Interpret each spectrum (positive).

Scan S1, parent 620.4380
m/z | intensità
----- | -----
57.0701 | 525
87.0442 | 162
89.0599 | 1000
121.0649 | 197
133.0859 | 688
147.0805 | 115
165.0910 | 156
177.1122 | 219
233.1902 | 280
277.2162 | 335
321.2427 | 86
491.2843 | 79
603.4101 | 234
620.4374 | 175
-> Level 3: related to the [M+NH4]+ ion of Nonoxynol-9, CCCCCCCCCc1ccc(OCCOCCOCCOCCOCCOCCOCCOCCOCCO)cc1, with -CH2 (-14.0157 Da). Formula C32H58O10, [M+NH4]+. Most simply one CH2 fewer (demethylated form or lower homolog), position undetermined. Elutes at 8.0 min.
Assigned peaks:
620.4374: C32H62NO10+ precursor
603.4101: C32H59O10+ (NH3 lost)
491.2843: C24H43O10+ (C8H19N lost)
321.2427: C20H33O3+
277.2162: C18H29O2+
233.1902: C16H25O+
177.1122: C8H17O4+
165.0910: C10H13O2+
147.0805: C10H11O+
133.0859: C6H13O3+
121.0649: C8H9O+
89.0599: C4H9O2+
87.0442: C4H7O2+
57.0701: C4H9+

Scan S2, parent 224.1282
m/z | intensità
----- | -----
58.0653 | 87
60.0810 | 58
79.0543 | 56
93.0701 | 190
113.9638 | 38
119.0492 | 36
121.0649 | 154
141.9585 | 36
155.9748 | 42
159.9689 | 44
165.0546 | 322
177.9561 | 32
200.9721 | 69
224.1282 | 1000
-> Ion formula C12H18NO3+; adduct and structure open. Elutes at 8.1 min.
Assigned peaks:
224.1282: C12H18NO3+ precursor
165.0546: C9H9O3+ (C3H9N lost)
121.0649: C8H9O+ (C4H9NO2 lost)
119.0492: C8H7O+ (C4H11NO2 lost)
93.0701: C7H9+ (C5H9NO3 lost)
79.0543: C6H7+ (C6H11NO3 lost)
60.0810: C3H10N+ (C9H8O3 lost)
58.0653: C3H8N+ (C9H10O3 lost)

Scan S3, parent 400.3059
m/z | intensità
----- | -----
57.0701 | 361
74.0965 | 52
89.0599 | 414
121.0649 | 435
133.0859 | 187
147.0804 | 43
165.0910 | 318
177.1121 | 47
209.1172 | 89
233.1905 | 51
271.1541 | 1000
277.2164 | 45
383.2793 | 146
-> Ion formula C22H42NO5+; adduct and structure open. Elutes at 8.0 min.
Assigned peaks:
383.2793: C22H39O5+ (NH3 lost)
271.1541: C14H23O5+ (C8H19N lost)
209.1172: C12H17O3+ (C10H25NO2 lost)
165.0910: C10H13O2+
147.0804: C10H11O+
121.0649: C8H9O+
57.0701: C4H9+

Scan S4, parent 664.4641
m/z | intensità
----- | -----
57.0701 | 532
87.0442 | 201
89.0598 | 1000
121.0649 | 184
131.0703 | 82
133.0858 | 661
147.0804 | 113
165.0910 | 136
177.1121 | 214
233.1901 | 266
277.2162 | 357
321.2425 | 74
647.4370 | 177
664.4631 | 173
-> Level 3: related to the [M+NH4]+ ion of Nonoxynol-9, CCCCCCCCCc1ccc(OCCOCCOCCOCCOCCOCCOCCOCCOCCO)cc1, with +CH2O (+30.0106 Da). Ion C34H66NO11+, neutral C34H62O11. The link is tentative. Elutes at 8.0 min.
Assigned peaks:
664.4631: C34H66NO11+ precursor
647.4370: C34H63O11+ (NH3 lost)
321.2425: C20H33O3+
277.2162: C18H29O2+
177.1121: C8H17O4+
165.0910: C10H13O2+
147.0804: C10H11O+
133.0858: C6H13O3+
131.0703: C6H11O3+
121.0649: C8H9O+
89.0598: C4H9O2+
87.0442: C4H7O2+
57.0701: C4H9+

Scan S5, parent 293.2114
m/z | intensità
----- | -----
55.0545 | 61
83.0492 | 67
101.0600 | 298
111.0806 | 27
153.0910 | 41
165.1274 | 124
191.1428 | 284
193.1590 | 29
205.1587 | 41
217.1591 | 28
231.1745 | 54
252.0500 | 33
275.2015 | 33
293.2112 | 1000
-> Ion formula C18H29O3+; adduct and structure open. Elutes at 8.0 min.
Assigned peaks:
293.2112: C18H29O3+ precursor
275.2015: C18H27O2+ (H2O lost)
231.1745: C16H23O+ (C2H6O2 lost)
217.1591: C15H21O+ (C3H8O2 lost)
205.1587: C14H21O+ (C4H8O2 lost)
193.1590: C13H21O+ (C5H8O2 lost)
191.1428: C13H19O+ (C5H10O2 lost)
165.1274: C11H17O+ (C7H12O2 lost)
153.0910: C9H13O2+ (C9H16O lost)
111.0806: C7H11O+ (C11H18O2 lost)
101.0600: C5H9O2+ (C13H20O lost)
83.0492: C5H7O+
55.0545: C4H7+

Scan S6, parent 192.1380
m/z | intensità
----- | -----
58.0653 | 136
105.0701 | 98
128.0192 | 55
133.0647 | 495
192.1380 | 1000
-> Ion formula C12H18NO+; adduct and structure open. Elutes at 8.1 min.
Assigned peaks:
192.1380: C12H18NO+ precursor
133.0647: C9H9O+ (C3H9N lost)
105.0701: C8H9+ (C4H9NO lost)
58.0653: C3H8N+ (C9H10O lost)
Chance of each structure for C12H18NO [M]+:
(4-acetylphenyl)methyl-trimethylazanium, CC(=O)c1ccc(C[N+](C)(C)C)cc1 (0.30)
none of these (0.70)

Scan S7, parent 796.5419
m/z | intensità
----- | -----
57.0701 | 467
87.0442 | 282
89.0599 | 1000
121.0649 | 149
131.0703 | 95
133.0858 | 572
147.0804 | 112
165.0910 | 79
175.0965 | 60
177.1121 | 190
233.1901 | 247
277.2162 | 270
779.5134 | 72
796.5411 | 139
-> Likely formula C40H74O14 ([M+NH4]+, ion C40H78NO14+). Elutes at 8.0 min.
Assigned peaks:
796.5411: C40H78NO14+ precursor
779.5134: C40H75O14+ (NH3 lost)
277.2162: C18H29O2+
233.1901: C16H25O+
177.1121: C8H17O4+
175.0965: C8H15O4+
165.0910: C10H13O2+
147.0804: C10H11O+
133.0858: C6H13O3+
131.0703: C6H11O3+
121.0649: C8H9O+
89.0599: C4H9O2+
87.0442: C4H7O2+
57.0701: C4H9+
Chance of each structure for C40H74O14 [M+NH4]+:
Triton X-100.13, CC(C)(C)CC(C)(C)c1ccc(OCCOCCOCCOCCOCCOCCOCCOCCOCCOCCOCCOCCOCCO)cc1 (0.48)
CCCCCCCCc1ccc(OCCOCCOCCOCCOCCOCCOCCOCCOCCOCCOCCOCCOCCO)cc1 (0.15)
none of these (0.37)

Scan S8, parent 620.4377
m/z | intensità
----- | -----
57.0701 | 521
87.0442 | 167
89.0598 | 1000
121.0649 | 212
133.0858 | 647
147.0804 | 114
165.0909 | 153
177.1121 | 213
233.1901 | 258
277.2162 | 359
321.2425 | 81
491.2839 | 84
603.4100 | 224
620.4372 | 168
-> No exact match. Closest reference: Nonoxynol-9, CCCCCCCCCc1ccc(OCCOCCOCCOCCOCCOCCOCCOCCOCCO)cc1 ([M+NH4]+ 634.4525), shifted by -14.0157 (-CH2). Likely C32H58O10, observed as [M+NH4]+. Likely change: one CH2 fewer (demethylated form or lower homolog). Elutes at 8.1 min.
Assigned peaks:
620.4372: C32H62NO10+ precursor
603.4100: C32H59O10+ (NH3 lost)
491.2839: C24H43O10+ (C8H19N lost)
321.2425: C20H33O3+
277.2162: C18H29O2+
233.1901: C16H25O+
177.1121: C8H17O4+
165.0909: C10H13O2+
147.0804: C10H11O+
133.0858: C6H13O3+
121.0649: C8H9O+
89.0598: C4H9O2+
87.0442: C4H7O2+
57.0701: C4H9+

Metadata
Organism listed for the study: Cyanobacteria
Instrument: Q Exactive
Study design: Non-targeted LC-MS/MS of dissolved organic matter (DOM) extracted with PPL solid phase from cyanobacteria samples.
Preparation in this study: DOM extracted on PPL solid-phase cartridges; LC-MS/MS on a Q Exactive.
Material: dissolved organic matter PPL extract
Extract: PPL solid phase extraction
Data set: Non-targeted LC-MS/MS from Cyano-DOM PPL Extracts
